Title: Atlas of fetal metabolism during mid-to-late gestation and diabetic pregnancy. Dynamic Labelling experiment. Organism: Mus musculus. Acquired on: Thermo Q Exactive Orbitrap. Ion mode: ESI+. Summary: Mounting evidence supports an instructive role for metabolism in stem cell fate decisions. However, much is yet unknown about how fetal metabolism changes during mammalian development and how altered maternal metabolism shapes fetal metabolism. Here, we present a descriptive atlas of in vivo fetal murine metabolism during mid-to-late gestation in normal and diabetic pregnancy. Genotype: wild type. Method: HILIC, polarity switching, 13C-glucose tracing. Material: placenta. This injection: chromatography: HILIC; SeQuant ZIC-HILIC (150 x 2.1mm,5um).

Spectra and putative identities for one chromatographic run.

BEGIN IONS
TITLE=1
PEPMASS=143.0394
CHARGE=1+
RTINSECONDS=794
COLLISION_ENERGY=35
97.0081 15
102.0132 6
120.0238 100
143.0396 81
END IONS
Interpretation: Unassigned.

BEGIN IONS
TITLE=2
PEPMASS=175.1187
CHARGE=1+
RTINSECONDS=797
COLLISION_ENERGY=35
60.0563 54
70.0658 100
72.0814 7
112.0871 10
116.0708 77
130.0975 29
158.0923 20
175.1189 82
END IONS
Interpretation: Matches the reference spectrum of Arginine. Formula C6H14N4O2, ion [M+H]+, structure NC(N)=NCCCC(N)C(=O)O.
Peak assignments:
70.0658 C4H8N+ (loss of C2H7N3O2)
72.0814 C4H10N+ (loss of C2H5N3O2)
112.0871 C5H10N3+ (loss of CH5NO2)
116.0708 C5H10NO2+ (piece *CCCC(N)C(=O)O)
130.0975 C5H12N3O+ (loss of CH3NO)
158.0923 C6H12N3O2+ (loss of NH3)
175.1189 C6H15N4O2+ precursor

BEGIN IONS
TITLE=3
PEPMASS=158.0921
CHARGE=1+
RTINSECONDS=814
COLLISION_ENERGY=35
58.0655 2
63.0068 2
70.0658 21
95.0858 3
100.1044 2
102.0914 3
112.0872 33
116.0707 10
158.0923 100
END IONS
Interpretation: Likely formula C6H11N3O2 ([M+H]+, ion C6H12N3O2+).
Peak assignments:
58.0655 C3H8N+ (loss of C3H4N2O2)
70.0658 C4H8N+ (loss of C2H4N2O2)
102.0914 C5H12NO+ (loss of CN2O)
112.0872 C5H10N3+ (loss of CH2O2)
116.0707 C5H10NO2+ (loss of CH2N2)
158.0923 C6H12N3O2+ precursor
Chance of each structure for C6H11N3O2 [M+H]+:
0.16 NC1=NCCCC(C(=O)O)N1
0.84 none of these

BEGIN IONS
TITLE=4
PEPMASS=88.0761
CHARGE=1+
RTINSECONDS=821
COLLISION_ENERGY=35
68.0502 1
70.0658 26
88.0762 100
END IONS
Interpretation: Likely formula C4H9NO ([M+H]+, ion C4H10NO+).
Peak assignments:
70.0658 C4H8N+ (loss of H2O)
88.0762 C4H10NO+ precursor

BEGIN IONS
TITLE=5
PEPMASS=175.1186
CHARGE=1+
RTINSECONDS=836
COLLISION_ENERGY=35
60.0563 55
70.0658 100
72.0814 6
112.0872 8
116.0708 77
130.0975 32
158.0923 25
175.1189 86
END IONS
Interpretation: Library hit: Arginine; C6H14N4O2; [M+H]+; NC(N)=NCCCC(N)C(=O)O.
Peak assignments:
70.0658 C4H8N+ (loss of C2H7N3O2)
72.0814 C4H10N+ (loss of C2H5N3O2)
112.0872 C5H10N3+ (loss of CH5NO2)
116.0708 C5H10NO2+ (piece *CCCC(N)C(=O)O)
130.0975 C5H12N3O+ (loss of CH3NO)
158.0923 C6H12N3O2+ (loss of NH3)
175.1189 C6H15N4O2+ precursor

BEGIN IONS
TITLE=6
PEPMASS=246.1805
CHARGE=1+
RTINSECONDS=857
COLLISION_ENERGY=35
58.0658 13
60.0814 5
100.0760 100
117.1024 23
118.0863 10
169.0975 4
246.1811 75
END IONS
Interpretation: Likely formula C11H24N3O3 ([M]+, ion C11H24N3O3+). Likely class: Carboxylic acids and derivatives.
Peak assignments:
58.0658 C3H8N+ (loss of C8H16N2O3)
60.0814 C3H10N+ (loss of C8H14N2O3)
100.0760 C5H10NO+ (loss of C6H14N2O2)
117.1024 C5H13N2O+ (loss of C6H11NO2)
118.0863 C5H12NO2+ (loss of C6H12N2O)
169.0975 C8H13N2O2+ (loss of C3H11NO)
246.1811 C11H24N3O3+ precursor
Chance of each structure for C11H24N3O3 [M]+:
0.22 C[N+](C)(C)CC(=O)NCCCCC(N)C(=O)O
0.12 C[N+](C)(C)CC(=O)NC(CCCCN)C(=O)O (in silico)
0.66 none of these

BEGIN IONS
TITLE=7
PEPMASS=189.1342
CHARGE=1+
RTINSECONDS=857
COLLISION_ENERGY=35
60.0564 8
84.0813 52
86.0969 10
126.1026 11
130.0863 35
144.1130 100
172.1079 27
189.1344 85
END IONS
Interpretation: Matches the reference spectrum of Homoarginine. Formula C7H16N4O2, ion [M+H]+, structure N=C(N)NCCCCC(N)C(=O)O.
Peak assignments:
84.0813 C5H10N+ (loss of C2H7N3O2)
86.0969 C5H12N+ (loss of C2H5N3O2)
126.1026 C6H12N3+ (loss of CH5NO2)
130.0863 C6H12NO2+ (piece *CCCCC(N)C(=O)O)
144.1130 C6H14N3O+ (loss of CH3NO)
172.1079 C7H14N3O2+ (loss of NH3)
189.1344 C7H17N4O2+ precursor

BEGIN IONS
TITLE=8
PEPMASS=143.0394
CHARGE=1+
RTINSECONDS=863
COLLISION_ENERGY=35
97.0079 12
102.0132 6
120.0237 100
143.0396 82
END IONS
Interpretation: No annotation.

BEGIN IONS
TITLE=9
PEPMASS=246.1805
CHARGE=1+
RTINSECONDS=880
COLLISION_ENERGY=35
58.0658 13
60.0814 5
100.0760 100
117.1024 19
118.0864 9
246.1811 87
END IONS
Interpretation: Likely formula C11H24N3O3 ([M]+, ion C11H24N3O3+).
Peak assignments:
58.0658 C3H8N+ (loss of C8H16N2O3)
60.0814 C3H10N+ (loss of C8H14N2O3)
100.0760 C5H10NO+ (loss of C6H14N2O2)
117.1024 C5H13N2O+ (loss of C6H11NO2)
118.0864 C5H12NO2+ (loss of C6H12N2O)
246.1811 C11H24N3O3+ precursor
Chance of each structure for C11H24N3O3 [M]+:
0.22 C[N+](C)(C)CC(=O)NCCCCC(N)C(=O)O
0.12 C[N+](C)(C)CC(=O)NC(CCCCN)C(=O)O (in silico)
0.66 none of these

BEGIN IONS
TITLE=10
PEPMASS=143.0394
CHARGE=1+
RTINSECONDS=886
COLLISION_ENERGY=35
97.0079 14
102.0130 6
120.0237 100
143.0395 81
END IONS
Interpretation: No annotation.

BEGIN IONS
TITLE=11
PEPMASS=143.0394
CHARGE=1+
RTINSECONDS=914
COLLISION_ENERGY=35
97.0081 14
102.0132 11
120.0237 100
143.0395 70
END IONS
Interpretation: No confident match or formula.

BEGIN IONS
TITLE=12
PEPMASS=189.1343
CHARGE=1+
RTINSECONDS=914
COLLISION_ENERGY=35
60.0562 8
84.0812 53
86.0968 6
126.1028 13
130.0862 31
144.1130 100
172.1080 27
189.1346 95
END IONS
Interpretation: [M+H]+ of Homoarginine (C7H16N4O2); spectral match. N=C(N)NCCCCC(N)C(=O)O.
Peak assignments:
84.0812 C5H10N+ (loss of C2H7N3O2)
86.0968 C5H12N+ (loss of C2H5N3O2)
126.1028 C6H12N3+ (loss of CH5NO2)
130.0862 C6H12NO2+ (piece *CCCCC(N)C(=O)O)
144.1130 C6H14N3O+ (loss of CH3NO)
172.1080 C7H14N3O2+ (loss of NH3)
189.1346 C7H17N4O2+ precursor

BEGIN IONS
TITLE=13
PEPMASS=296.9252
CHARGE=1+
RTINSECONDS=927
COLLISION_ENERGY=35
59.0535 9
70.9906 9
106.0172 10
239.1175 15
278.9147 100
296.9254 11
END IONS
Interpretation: Unknown.

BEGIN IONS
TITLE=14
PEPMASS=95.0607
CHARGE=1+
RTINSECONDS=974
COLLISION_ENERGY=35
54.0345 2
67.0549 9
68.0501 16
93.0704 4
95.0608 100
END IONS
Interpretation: Likely formula C5H6N2 ([M+H]+, ion C5H7N2+).
Peak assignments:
54.0345 C3H4N+ (loss of C2H3N)
68.0501 C4H6N+ (loss of HCN)
95.0608 C5H7N2+ precursor
Chance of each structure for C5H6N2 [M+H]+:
0.37 2-methylpyrazine, Cc1cnccn1
0.63 none of these

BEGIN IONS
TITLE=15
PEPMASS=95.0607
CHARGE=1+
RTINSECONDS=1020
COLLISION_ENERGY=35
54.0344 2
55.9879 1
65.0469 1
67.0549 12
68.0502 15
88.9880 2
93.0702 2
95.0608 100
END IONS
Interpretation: Likely formula C5H6N2 ([M+H]+, ion C5H7N2+).
Peak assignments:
54.0344 C3H4N+ (loss of C2H3N)
68.0502 C4H6N+ (loss of HCN)
95.0608 C5H7N2+ precursor
Chance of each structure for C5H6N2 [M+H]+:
0.37 2-methylpyrazine, Cc1cnccn1
0.63 none of these

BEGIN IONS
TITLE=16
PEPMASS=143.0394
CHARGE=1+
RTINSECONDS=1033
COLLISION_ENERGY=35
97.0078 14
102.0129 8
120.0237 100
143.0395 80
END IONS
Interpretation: Not annotated.

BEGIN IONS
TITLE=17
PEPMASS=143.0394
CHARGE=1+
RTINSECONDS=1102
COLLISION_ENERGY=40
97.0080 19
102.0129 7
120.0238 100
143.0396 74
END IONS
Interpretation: No annotation.

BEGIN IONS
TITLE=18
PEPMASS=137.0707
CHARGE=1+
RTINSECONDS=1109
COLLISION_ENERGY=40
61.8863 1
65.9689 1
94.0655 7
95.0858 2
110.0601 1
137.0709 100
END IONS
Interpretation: Composition C7H9N2O+; not identified further.
Peak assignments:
94.0655 C6H8N+ (loss of HNCO)
110.0601 C6H8NO+ (loss of HCN)
137.0709 C7H9N2O+ precursor

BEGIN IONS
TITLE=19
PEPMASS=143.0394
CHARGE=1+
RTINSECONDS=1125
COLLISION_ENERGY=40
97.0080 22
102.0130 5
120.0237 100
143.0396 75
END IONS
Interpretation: Unassigned.

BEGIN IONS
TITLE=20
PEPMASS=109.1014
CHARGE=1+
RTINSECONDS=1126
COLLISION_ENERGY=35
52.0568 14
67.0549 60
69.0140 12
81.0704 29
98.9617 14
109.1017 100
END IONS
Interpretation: Composition C8H13+; not identified further.
Peak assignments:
67.0549 C5H7+ (loss of C3H6)
81.0704 C6H9+ (loss of C2H4)
109.1017 C8H13+ precursor

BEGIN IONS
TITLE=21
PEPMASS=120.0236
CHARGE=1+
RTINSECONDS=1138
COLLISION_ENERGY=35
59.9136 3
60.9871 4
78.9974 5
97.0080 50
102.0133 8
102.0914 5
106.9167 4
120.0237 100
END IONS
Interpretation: Unknown.

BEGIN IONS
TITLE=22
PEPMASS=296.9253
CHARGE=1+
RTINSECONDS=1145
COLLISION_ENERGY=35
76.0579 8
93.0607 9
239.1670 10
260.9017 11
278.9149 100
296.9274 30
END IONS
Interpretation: Unassigned.

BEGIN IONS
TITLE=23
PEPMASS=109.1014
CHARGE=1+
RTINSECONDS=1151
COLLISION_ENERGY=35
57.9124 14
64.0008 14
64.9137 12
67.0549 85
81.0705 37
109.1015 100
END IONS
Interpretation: Composition C8H13+; not identified further.
Peak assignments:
67.0549 C5H7+ (loss of C3H6)
81.0705 C6H9+ (loss of C2H4)
109.1015 C8H13+ precursor
Chance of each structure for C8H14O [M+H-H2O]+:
0.07 Cyclooctanone, O=C1CCCCCCC1
0.93 none of these

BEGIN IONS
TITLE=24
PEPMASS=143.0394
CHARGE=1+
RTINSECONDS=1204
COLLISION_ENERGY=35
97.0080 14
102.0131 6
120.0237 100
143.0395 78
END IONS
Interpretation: No confident match or formula.

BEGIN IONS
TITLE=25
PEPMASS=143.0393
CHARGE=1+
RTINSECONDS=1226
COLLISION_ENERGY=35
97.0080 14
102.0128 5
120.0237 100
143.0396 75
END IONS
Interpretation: No annotation.
